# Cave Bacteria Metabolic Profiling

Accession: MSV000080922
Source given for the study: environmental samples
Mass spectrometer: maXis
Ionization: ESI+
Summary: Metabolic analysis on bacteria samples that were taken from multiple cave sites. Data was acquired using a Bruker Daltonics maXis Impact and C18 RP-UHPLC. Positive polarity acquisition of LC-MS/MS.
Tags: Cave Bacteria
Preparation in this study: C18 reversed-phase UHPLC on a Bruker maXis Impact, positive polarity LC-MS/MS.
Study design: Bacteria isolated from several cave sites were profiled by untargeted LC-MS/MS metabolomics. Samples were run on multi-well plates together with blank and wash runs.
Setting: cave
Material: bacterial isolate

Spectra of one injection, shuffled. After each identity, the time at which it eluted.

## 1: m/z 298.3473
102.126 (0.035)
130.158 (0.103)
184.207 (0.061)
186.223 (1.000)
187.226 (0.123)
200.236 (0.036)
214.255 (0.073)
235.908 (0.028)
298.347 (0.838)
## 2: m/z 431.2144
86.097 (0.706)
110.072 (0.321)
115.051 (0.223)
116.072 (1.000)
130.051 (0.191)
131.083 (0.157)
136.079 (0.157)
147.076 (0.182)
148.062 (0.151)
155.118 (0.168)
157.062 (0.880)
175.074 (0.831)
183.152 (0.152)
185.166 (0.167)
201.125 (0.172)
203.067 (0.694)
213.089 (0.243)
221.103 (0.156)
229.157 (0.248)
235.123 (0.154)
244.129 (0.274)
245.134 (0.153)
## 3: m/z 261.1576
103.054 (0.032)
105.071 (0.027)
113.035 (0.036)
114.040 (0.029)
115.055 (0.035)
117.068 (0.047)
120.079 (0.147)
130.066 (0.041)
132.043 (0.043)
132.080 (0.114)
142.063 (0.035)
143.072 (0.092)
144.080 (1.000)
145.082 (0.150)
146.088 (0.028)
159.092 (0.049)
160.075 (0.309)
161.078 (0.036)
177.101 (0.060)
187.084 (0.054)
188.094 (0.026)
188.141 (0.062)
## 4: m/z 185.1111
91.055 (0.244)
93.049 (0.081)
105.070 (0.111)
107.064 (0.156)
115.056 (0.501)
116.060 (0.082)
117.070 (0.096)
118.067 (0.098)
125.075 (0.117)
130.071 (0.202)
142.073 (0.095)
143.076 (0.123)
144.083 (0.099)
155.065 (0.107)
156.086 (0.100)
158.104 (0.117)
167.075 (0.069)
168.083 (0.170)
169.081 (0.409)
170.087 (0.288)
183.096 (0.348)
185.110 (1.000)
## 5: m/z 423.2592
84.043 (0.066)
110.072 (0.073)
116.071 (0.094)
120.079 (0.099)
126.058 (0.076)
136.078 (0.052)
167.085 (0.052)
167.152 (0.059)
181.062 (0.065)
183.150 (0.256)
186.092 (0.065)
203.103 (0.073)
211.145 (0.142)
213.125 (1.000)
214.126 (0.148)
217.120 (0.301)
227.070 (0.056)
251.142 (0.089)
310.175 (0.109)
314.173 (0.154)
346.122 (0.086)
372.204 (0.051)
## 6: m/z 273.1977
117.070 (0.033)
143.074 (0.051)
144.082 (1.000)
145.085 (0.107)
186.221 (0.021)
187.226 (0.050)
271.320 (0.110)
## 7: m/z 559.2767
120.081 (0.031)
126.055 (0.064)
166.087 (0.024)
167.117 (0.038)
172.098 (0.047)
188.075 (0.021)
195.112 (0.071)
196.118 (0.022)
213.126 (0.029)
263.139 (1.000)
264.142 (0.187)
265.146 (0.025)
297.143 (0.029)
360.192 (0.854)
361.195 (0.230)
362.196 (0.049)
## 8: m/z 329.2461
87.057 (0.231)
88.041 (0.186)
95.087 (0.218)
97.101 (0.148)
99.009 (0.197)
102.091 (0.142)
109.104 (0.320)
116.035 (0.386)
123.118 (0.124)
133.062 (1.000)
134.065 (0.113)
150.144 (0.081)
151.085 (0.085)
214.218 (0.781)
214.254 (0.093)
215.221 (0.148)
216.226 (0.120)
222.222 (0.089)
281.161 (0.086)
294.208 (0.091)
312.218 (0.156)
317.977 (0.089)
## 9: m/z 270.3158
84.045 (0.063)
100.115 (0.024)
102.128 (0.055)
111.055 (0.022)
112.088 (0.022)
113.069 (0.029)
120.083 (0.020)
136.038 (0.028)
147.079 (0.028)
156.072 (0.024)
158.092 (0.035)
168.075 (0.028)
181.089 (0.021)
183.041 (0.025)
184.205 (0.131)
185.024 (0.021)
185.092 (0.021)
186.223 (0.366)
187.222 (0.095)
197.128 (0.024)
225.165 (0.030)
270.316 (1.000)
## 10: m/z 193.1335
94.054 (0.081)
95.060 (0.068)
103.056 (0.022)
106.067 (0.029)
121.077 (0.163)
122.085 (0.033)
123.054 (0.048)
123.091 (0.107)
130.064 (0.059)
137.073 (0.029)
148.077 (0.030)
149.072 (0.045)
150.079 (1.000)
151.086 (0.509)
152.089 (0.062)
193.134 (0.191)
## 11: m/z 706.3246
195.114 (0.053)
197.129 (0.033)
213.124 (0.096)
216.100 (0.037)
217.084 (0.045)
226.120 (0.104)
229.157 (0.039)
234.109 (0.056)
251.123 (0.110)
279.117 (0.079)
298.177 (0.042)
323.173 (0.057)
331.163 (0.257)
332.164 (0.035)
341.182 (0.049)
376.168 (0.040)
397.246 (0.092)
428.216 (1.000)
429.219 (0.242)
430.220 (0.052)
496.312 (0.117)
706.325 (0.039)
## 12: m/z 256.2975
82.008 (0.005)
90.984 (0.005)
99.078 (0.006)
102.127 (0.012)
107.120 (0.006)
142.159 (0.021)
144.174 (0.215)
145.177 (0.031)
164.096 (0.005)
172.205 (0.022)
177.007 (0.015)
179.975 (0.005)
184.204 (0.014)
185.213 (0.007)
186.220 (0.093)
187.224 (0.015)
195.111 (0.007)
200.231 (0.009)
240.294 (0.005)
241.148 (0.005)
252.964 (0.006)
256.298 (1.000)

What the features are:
1 (298.3473): Ion formula C20H44N+; adduct and structure open. Class: Organonitrogen compounds. Elutes at 9.6 min.
2 (431.2144): Likely formula C18H30N4O8 ([M+H]+, ion C18H31N4O8+). Elutes at 2.5 min.
3 (261.1576): Likely formula C15H20N2O2 ([M+H]+, ion C15H21N2O2+). Confidence 0.94. Elutes at 4.0 min.
4 (185.1111): Best formula C9H16N2S as [M+H]+; not identified further. Elutes at 4.6 min.
5 (423.2592): Likely formula C21H34N4O5 ([M+H]+, ion C21H35N4O5+). Class: Polypeptides. Confidence 0.95. Elutes at 2.1 min.
6 (273.1977): Likely formula C17H24N2O ([M+H]+, ion C17H25N2O+). Class: Indoles and derivatives. Elutes at 5.7 min.
7 (559.2767): Likely formula C28H38N4O8 ([M+H]+, ion C28H39N4O8+). Confidence 0.99. Elutes at 3.9 min.
Ranked candidates for C28H38N4O8 [M+H]+: 14% CC(C)C(NC(=O)CCC(=O)O)C(=O)N1CCCC1C(=O)N1CCCC1C(=O)NC(Cc1ccccc1)C(=O)O (in silico); 86% not listed
8 (329.2461): Likely formula C17H32N2O4 ([M+H]+, ion C17H33N2O4+). Elutes at 5.9 min.
9 (270.3158): Fragment formulas: 186.223 C12H28N+, 184.205 C12H26N+. Ion formula C18H40N+; adduct and structure open. Class: Organonitrogen compounds. Confidence 0.96. Elutes at 2.0 min.
10 (193.1335): Likely formula C11H16N2O ([M+H]+, ion C11H17N2O+). Elutes at 3.6 min.
Ranked candidates for C11H16N2O [M+H]+: 50% Le-pyrrolopyrazine B, CC(C)Cc1ncc2n(c1=O)CCC2; 50% not listed
11 (706.3246): Likely formula C32H47N7O9S ([M+H]+, ion C32H48N7O9S+). Elutes at 3.1 min.
Ranked candidates for C32H47N7O9S [M+H]+: 21% CSCCC(N)C(=O)NC(Cc1ccccc1)C(=O)N1CCCC1C(=O)N1CCCC1C(=O)NC(CCC(N)=O)C(=O)NC(CO)C(=O)O (in silico); 79% not listed
12 (256.2975): Peaks explained: 186.220 C12H28N+, 172.205 C11H26N+, 144.174 C9H22N+, 142.159 C9H20N+. Ion formula C17H38N+; adduct and structure open. Class: Organonitrogen compounds. Confidence 1.00. Elutes at 14.0 min.
